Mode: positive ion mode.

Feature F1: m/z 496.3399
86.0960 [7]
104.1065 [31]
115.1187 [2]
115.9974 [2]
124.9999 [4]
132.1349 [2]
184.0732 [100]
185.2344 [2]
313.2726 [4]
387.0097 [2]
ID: Level 3: LPC 16:0 | C24H50NO7P | [M+H]+. Branching and the place of the chain on the backbone are not determined. Observed at 981 s.
Peak assignments: 86.0960 = C5H12N+ | 104.1065 = C5H14NO+ | 184.0732 = C5H15NO4P+

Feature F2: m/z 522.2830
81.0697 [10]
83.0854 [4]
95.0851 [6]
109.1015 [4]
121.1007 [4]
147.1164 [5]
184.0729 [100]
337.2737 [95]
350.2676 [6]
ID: C24H45NO9P+; most likely C24H44NO9P as [M+H]+. No structure assigned. Likely class: Glycerophospholipids. Observed at 984 s.
Peak assignments: 81.0697 = C6H9+ | 83.0854 = C6H11+ | 95.0851 = C7H11+ | 109.1015 = C8H13+ | 121.1007 = C9H13+ | 147.1164 = C11H15+ | 184.0729 = C5H15NO4P+ | 350.2676 = C21H36NO3+

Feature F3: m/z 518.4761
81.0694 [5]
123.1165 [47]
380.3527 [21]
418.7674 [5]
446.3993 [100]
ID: No annotation. Observed at 996 s.

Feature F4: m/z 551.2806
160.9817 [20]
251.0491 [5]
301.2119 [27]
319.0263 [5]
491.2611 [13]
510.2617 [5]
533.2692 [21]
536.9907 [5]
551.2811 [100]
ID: Unknown. Observed at 1000 s.

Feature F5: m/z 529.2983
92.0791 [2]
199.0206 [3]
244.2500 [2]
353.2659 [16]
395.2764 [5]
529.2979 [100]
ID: C25H46NaO10+; most likely C25H46O10 as [M+Na]+. No structure assigned. Observed at 1002 s.
Peak assignments: 199.0206 = C6H8NaO6+ | 353.2659 = C19H38NaO4+ | 395.2764 = C21H40NaO5+ | 529.2979 = C25H46NaO10+ (precursor)

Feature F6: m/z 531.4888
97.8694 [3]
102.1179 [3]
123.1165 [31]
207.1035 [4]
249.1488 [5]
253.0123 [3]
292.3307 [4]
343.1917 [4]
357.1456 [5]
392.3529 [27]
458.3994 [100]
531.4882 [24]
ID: No annotation. Observed at 1010 s.

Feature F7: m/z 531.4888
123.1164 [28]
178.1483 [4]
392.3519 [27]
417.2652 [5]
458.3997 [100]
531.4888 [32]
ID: No confident match or formula. Observed at 1022 s.

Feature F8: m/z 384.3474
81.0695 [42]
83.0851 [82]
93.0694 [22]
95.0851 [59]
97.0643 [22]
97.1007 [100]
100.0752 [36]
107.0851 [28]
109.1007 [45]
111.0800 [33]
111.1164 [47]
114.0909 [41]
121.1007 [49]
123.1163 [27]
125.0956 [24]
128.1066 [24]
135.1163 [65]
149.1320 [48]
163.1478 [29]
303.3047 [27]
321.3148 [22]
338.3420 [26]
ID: C23H46NO3+; most likely C23H45NO3 as [M+H]+. No structure assigned. Likely class: Fatty Acyls. Observed at 1028 s.
Possible structures for C23H45NO3 [M+H]+ (probability): 23-amino-23-oxotricosanoic acid, NC(=O)CCCCCCCCCCCCCCCCCCCCCC(=O)O 0.13 | not listed 0.87
Peak assignments: 81.0695 = C6H9+ | 83.0851 = C6H11+ | 93.0694 = C7H9+ | 95.0851 = C7H11+ | 97.0643 = C6H9O+ | 97.1007 = C7H13+ | 100.0752 = C5H10NO+ | 107.0851 = C8H11+ | 109.1007 = C8H13+ | 111.0800 = C7H11O+ | 111.1164 = C8H15+ | 114.0909 = C6H12NO+ | 121.1007 = C9H13+ | 123.1163 = C9H15+ | 125.0956 = C8H13O+ | 128.1066 = C7H14NO+ | 135.1163 = C10H15+ | 149.1320 = C11H17+ | 163.1478 = C12H19+ | 321.3148 = C22H41O+ (loss of CH5NO2)

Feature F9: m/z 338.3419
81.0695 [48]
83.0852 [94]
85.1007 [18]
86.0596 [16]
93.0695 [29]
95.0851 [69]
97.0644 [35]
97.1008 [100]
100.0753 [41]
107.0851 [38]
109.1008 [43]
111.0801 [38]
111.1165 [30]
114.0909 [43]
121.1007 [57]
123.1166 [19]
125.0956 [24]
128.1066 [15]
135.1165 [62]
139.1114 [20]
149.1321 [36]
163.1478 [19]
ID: Composition C22H44NO+; not identified further. Likely class: Fatty Acyls. Observed at 1030 s.
Peak assignments: 81.0695 = C6H9+ | 83.0852 = C6H11+ | 85.1007 = C6H13+ | 86.0596 = C4H8NO+ | 93.0695 = C7H9+ | 95.0851 = C7H11+ | 97.0644 = C6H9O+ | 97.1008 = C7H13+ | 100.0753 = C5H10NO+ | 107.0851 = C8H11+ | 109.1008 = C8H13+ | 111.0801 = C7H11O+ | 111.1165 = C8H15+ | 114.0909 = C6H12NO+ | 121.1007 = C9H13+ | 123.1166 = C9H15+ | 125.0956 = C8H13O+ | 128.1066 = C7H14NO+ | 135.1165 = C10H15+ | 139.1114 = C9H15O+ | 149.1321 = C11H17+ | 163.1478 = C12H19+

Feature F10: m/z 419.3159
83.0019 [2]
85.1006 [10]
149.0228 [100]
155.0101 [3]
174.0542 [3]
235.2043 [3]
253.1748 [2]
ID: C26H43O4+; most likely C26H42O4 as [M+H]+. No structure assigned. Likely class: Benzene and substituted derivatives. Observed at 1034 s.
Possible structures for C26H42O4 [M+H]+ (probability): Diisononyl phthalate, CC(C)CCCCCCOC(=O)c1ccccc1C(=O)OCCCCCCC(C)C 0.30 | Octyl decyl phthalate, CCCCCCCCCCOC(=O)c1ccccc1C(=O)OCCCCCCCC 0.06 | Dinonyl phthalate, CCCCCCCCCOC(=O)c1ccccc1C(=O)OCCCCCCCCC 0.06 | not listed 0.58
Peak assignments: 85.1006 = C6H13+ | 149.0228 = C8H5O3+

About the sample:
Organism or sample type: Sorghum bicolor
Mass spectrometer: Orbitrap Fusion
Preparation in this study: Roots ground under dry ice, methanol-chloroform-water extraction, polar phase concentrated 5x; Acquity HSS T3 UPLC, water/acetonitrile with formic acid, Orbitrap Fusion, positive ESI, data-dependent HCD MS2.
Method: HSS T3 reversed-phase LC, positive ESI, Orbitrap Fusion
Material: root
Strain: accession PI29
Title: Sorghum Root Metabolomics
